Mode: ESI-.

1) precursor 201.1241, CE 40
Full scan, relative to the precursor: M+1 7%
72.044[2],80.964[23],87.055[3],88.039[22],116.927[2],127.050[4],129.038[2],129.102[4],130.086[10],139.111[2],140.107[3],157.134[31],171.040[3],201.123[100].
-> Ion C9H17N2O3-, likely [M-H]- of C9H18N2O3; structure open. Likely class: Carboxylic acids and derivatives. Confidence 0.96. Retention 102 s.
Peaks:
201.123: precursor
157.134: C8H17N2O- (CO2 lost)
140.107: C8H14NO- (CH3NO2 lost)
130.086: C6H12NO2- (C3H5NO lost)
129.102: C6H13N2O- (C3H4O2 lost)
127.050: C5H7N2O2- (C4H10O lost)
88.039: C3H6NO2-
87.055: C3H7N2O-
72.044: C3H6NO-
Ranked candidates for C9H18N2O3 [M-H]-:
8% Ala-Ile, CCC(C)C(NC(=O)C(C)N)C(=O)O
6% Ala-Leu, CC(C)CC(NC(=O)C(C)N)C(=O)O
86% other

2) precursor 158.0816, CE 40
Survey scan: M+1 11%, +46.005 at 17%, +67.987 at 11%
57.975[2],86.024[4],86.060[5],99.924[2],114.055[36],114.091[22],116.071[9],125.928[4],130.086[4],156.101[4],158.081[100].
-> Composition C7H12NO3-; not identified further. Confidence 1.00. Retention 102 s.
Peaks:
158.081: precursor
130.086: C6H12NO2- (CO lost)
116.071: C5H10NO2- (C2H2O lost)
114.091: C6H12NO- (CO2 lost)
114.055: C5H8NO2- (C2H4O lost)
86.060: C4H8NO- (C3H4O2 lost)
86.024: C3H4NO2- (C4H8O lost)

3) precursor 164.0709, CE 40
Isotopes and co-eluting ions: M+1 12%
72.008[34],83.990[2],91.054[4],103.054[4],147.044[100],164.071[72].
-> Composition C9H10NO2-; not identified further. Likely class: Carboxylic acids and derivatives. Confidence 1.00. Retention 102 s.
Peaks:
164.071: precursor
147.044: C9H7O2- (NH3 lost)
103.054: C8H7- (CH3NO2 lost)
91.054: C7H7- (C2H3NO2 lost)
72.008: C2H2NO2- (C7H8 lost)
